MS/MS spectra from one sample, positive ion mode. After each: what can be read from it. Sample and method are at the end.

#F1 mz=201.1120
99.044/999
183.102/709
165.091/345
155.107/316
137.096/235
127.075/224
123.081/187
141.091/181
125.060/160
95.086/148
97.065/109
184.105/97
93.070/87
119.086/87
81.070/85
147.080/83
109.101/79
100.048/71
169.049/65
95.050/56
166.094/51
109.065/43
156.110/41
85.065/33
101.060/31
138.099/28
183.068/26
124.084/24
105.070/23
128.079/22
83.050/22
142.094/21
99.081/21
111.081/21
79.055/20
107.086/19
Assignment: Ion formula C10H17O4+; adduct and structure open. Retention 97 s.
Annotated peaks: 81.070: C6H9+; 93.070: C7H9+; 95.050: C6H7O+; 95.086: C7H11+; 97.065: C6H9O+; 99.044: C5H7O2+; 109.065: C7H9O+ (C3H8O3 lost); 109.101: C8H13+ (C2H4O4 lost); 119.086: C9H11+ (CH6O4 lost); 125.060: C7H9O2+ (C3H8O2 lost); 127.075: C7H11O2+ (C3H6O2 lost); 137.096: C9H13O+ (CH2O2 + H2O lost); 141.091: C8H13O2+ (C2H4O2 lost); 147.080: C10H11O+ (3 H2O lost); 155.107: C9H15O2+ (CH2O2 lost); 165.091: C10H13O2+ (2 H2O lost); 183.102: C10H15O3+ (H2O lost)

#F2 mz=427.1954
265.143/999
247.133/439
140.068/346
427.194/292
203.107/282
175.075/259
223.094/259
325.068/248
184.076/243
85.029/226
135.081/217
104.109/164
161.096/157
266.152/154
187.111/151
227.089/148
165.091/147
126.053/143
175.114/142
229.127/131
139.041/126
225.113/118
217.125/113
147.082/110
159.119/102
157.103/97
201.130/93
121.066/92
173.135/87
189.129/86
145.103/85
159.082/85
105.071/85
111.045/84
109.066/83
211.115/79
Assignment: Ion formula C21H31O9+; adduct and structure open. Retention 97 s.
Annotated peaks: 85.029: C4H5O2+; 161.096: C11H13O+; 165.091: C10H13O2+; 175.075: C11H11O2+; 187.111: C13H15O+; 203.107: C13H15O2+; 225.113: C12H17O4+; 247.133: C15H19O3+; 265.143: C15H21O4+; 266.152: C15H22O4+•; 427.194: C21H31O9+ (precursor)

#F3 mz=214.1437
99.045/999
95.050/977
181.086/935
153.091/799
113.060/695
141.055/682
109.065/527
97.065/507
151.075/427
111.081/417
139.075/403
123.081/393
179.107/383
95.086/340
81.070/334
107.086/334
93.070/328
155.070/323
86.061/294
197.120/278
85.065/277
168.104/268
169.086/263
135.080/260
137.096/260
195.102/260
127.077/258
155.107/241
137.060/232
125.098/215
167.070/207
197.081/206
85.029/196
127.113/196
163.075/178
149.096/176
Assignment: Ion formula C11H20NO3+; adduct and structure open. Retention 100 s.
Annotated peaks: 81.070: C6H9+; 85.029: C4H5O2+; 85.065: C5H9O+; 93.070: C7H9+; 95.050: C6H7O+; 95.086: C7H11+; 97.065: C6H9O+; 99.045: C5H7O2+; 107.086: C8H11+; 109.065: C7H9O+; 111.081: C7H11O+; 113.060: C6H9O2+; 137.060: C8H9O2+ (C3H11NO lost); 137.096: C9H13O+ (C2H7NO2 lost); 139.075: C8H11O2+ (C3H9NO lost); 141.055: C7H9O3+ (C4H11N lost); 151.075: C9H11O2+ (C2H9NO lost); 155.070: C8H11O3+ (C3H9N lost); 155.107: C9H15O2+ (C2H5NO lost); 169.086: C9H13O3+ (C2H7N lost); 179.107: C11H15O2+ (H2O + NH3 lost)

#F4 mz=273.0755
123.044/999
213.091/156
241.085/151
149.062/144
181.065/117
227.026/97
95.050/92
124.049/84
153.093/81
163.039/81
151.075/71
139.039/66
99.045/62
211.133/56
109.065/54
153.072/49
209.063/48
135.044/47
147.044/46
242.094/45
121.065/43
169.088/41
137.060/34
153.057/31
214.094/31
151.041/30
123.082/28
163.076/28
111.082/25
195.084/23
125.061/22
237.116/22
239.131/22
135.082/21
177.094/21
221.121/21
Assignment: Ion formula C15H13O5+; adduct and structure open. Retention 105 s.
Annotated peaks: 95.050: C6H7O+; 99.045: C5H7O2+; 109.065: C7H9O+; 121.065: C8H9O+; 123.044: C7H7O2+; 135.044: C8H7O2+; 139.039: C7H7O3+; 147.044: C9H7O2+; 163.039: C9H7O3+; 181.065: C13H9O+ (C2H4O4 lost)

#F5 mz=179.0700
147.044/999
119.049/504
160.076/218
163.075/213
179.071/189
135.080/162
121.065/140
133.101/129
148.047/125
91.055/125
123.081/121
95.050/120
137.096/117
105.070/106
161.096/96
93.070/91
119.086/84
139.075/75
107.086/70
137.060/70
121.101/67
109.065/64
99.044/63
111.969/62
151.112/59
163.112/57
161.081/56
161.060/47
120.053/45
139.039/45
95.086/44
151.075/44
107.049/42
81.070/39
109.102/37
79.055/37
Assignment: Ion formula C10H11O3+; adduct and structure open. Retention 105 s.
Annotated peaks: 91.055: C7H7+ (C3H4O3 lost); 93.070: C7H9+ (C3H2O3 lost); 95.050: C6H7O+ (C4H4O2 lost); 95.086: C7H11+ (C3O3 lost); 99.044: C5H7O2+ (C5H4O lost); 105.070: C8H9+ (C2H2O3 lost); 107.049: C7H7O+ (C3H4O2 lost); 107.086: C8H11+ (C2O3 lost); 109.065: C7H9O+ (C3H2O2 lost); 119.049: C8H7O+ (C2H4O2 lost); 121.065: C8H9O+ (C2H2O2 lost); 137.060: C8H9O2+ (C2H2O lost); 139.039: C7H7O3+ (C3H4 lost); 147.044: C9H7O2+ (CH4O lost); 151.075: C9H11O2+ (CO lost); 161.060: C10H9O2+ (H2O lost); 179.071: C10H11O3+ (precursor)

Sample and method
Source given for the study: drinking fountain
Instrument: Q Exactive
Preparation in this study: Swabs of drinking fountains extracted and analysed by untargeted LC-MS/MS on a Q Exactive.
Material: drinking fountain swab
Setting: public drinking fountain
Dataset: Wide MS Course Human Habitat Group 5
Keywords: Metabolomics, Meta-metabolimcs
